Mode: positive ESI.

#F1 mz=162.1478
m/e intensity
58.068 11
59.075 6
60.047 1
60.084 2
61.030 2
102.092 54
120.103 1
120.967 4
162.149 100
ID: The ion is C8H20NO2+. Confidence 0.99. RT = 0.4 min.
Annotated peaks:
  102.092 C5H12NO+
  162.149 C8H20NO2+ precursor
Possible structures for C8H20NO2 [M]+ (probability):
  14% CCCOC(O)C[N+](C)(C)C (in silico)
  7% CC(C)OC(O)C[N+](C)(C)C (in silico)
  4% 2,4-dihydroxypentyl(trimethyl)azanium, CC(O)CC(O)C[N+](C)(C)C
  75% none of these

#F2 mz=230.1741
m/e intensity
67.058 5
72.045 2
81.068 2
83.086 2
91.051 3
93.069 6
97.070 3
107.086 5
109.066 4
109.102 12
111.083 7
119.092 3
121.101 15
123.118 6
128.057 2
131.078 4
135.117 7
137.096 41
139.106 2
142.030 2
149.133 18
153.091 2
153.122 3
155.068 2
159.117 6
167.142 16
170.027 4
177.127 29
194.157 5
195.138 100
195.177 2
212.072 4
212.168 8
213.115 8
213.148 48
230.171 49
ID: C12H24NO3+; most likely C12H20O3 as [M+NH4]+. No structure assigned. Likely class: Lactones. Confidence 0.94. RT = 0.5 min.
Annotated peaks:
  93.069 C7H9+
  107.086 C8H11+
  109.102 C8H13+
  121.101 C9H13+
  135.117 C10H15+
  137.096 C9H13O+
  149.133 C11H17+
  159.117 C12H15+
  167.142 C11H19O+
  177.127 C12H17O+
  195.138 C12H19O2+
  213.148 C12H21O3+

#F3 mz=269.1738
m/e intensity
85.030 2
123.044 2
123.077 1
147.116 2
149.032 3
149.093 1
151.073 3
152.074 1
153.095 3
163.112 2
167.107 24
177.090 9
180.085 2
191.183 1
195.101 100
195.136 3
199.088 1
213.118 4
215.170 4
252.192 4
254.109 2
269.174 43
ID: The ion is C15H25O4+. Another ion of the same compound would help confirm this. Confidence 0.92. RT = 0.7 min.
Annotated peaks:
  167.107 C10H15O2+
  195.101 C11H15O3+
  269.174 C15H25O4+ precursor

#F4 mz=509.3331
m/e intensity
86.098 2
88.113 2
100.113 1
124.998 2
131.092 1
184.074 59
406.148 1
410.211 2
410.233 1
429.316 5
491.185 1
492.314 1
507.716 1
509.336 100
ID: The ion is C24H50N2O7P+. Confidence 0.95. RT = 0.8 min.
Possible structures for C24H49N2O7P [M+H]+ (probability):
  14% CCCCCCCCCCCCCCCC(=O)NC(COP(=O)([O-])OCC[N+](C)(C)C)C(=O)O
  86% none of these

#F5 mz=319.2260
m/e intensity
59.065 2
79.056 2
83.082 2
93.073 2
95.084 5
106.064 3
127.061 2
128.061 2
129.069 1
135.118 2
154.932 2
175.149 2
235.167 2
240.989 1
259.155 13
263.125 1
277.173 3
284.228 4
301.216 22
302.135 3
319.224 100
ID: No annotation. RT = 0.8 min

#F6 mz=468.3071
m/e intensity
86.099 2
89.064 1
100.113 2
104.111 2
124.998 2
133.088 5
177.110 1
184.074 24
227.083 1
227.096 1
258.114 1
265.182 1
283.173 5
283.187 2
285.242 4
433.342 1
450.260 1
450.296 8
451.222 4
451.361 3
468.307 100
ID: Level 3: C22H46NO7P | [M+H]+ | LPC 14:0 or isomer. Branching and the place of the chain on the backbone are not determined. Compound class: lysophosphatidylcholine. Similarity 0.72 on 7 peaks. RT = 1.0 min.
Annotated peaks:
  285.242 C17H33O3+
  450.296 C22H45NO6P+
  468.307 C22H47NO7P+ precursor

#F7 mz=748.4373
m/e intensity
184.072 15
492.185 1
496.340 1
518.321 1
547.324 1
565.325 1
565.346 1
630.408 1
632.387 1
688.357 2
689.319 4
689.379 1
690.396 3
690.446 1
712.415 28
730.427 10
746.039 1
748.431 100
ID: Unknown. RT = 1.4 min

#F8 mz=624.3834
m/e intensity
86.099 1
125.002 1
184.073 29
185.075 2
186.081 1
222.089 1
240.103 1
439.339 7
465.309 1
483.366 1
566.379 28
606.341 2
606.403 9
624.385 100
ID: C30H59NO10P+; most likely C30H58NO10P as [M+H]+. No structure assigned. Likely class: Glycerophospholipids. Confidence 0.92. RT = 1.9 min.
Annotated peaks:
  439.339 C26H47O5+
  566.379 C28H57NO8P+
  624.385 C30H59NO10P+ precursor

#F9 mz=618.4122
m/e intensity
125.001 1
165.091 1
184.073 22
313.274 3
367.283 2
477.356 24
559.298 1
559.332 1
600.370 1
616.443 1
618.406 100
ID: [M+H]+ of PC 24:2, C32H60NO8P (rule-based lipid annotation). RT = 2.1 min.
Annotated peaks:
  165.091 C10H13O2+
  313.274 C19H37O3+
  367.283 C22H39O4+
  477.356 C29H49O5+

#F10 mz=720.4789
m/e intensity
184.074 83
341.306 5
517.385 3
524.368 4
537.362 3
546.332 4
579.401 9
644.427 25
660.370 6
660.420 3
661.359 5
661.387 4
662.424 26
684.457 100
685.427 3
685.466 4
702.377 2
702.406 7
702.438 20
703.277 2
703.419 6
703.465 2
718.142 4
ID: Unassigned. RT = 2.2 min

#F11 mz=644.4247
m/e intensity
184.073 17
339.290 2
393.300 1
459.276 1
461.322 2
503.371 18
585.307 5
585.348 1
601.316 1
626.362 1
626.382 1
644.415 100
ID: Fragments are those of a phosphatidylcholine. Mass fits PC 26:3, C34H62NO8P, as [M+H]+. RT = 2.2 min.
Annotated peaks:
  339.290 C21H39O3+
  393.300 C24H41O4+
  503.371 C31H51O5+

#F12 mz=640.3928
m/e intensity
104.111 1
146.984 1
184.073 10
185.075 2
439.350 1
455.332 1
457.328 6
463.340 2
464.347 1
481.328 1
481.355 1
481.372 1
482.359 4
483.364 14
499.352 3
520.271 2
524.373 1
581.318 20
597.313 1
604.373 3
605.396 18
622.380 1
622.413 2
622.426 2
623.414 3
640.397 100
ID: [M+Na]+ of PC 24:2, C32H60NO8P. Confidence 0.91. RT = 2.3 min.
Annotated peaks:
  581.318 C29H51NaO8P+
  622.380 C32H58NNaO7P+
  640.397 C32H60NNaO8P+ precursor

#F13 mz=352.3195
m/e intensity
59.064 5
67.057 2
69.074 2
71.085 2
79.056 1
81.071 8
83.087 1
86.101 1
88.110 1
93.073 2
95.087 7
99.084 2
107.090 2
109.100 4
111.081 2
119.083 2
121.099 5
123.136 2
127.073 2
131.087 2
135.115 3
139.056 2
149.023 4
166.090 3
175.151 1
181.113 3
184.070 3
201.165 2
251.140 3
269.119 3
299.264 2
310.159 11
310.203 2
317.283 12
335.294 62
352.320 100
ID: The ion is C22H42NO2+. Confidence 0.91. RT = 2.3 min.
Annotated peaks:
  81.071 C6H9+
  109.100 C8H13+
  317.283 C22H37O+
  335.294 C22H39O2+
  352.320 C22H42NO2+ precursor

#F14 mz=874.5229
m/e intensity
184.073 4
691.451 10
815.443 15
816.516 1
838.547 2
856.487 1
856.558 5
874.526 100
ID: C46H78NNaO11P+; most likely C46H78NO11P as [M+Na]+. No structure assigned. Likely class: Glycerophospholipids. Confidence 0.91. RT = 2.6 min.
Annotated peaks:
  815.443 C43H69NaO11P+
  874.526 C46H78NNaO11P+ precursor

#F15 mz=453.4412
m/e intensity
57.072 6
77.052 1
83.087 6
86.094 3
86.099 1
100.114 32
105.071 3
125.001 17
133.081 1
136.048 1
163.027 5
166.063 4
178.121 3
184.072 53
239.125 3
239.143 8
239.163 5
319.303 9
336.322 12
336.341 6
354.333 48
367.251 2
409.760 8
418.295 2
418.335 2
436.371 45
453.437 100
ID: No confident match or formula. RT = 2.6 min

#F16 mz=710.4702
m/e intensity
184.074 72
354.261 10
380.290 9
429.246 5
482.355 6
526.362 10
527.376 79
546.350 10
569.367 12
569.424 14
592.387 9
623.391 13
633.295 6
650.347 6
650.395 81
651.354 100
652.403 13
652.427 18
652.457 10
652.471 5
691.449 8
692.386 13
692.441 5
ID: Precursor ion composition C39H69NO8P+; no structure assigned. RT = 2.7 min.
Annotated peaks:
  380.290 C19H43NO4P+
  527.376 C33H51O5+
  569.424 C36H57O5+
  652.471 C37H67NO6P+

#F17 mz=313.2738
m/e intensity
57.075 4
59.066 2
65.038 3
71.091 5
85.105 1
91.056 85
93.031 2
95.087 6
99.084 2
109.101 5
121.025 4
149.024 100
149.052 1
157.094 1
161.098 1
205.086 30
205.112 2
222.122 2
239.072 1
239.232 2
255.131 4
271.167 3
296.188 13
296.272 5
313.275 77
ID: No confident match or formula. RT = 2.7 min

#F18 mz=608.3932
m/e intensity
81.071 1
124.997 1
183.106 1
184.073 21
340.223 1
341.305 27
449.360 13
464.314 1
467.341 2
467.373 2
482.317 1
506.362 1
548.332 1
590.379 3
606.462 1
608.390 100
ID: The ion is C30H59NO9P+. Likely class: Glycerophospholipids. Confidence 0.91. RT = 2.8 min.
Annotated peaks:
  341.305 C21H41O3+
  449.360 C28H49O4+
  464.314 C23H47NO6P+
  467.341 C27H47O6+
  467.373 C28H51O5+
  548.332 C27H51NO8P+
  590.379 C30H57NO8P+
  608.390 C30H59NO9P+ precursor

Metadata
Sample origin: Mus musculus
Genotype: db/m
Health: control
Enos background: +/+
Material: kidney
Study: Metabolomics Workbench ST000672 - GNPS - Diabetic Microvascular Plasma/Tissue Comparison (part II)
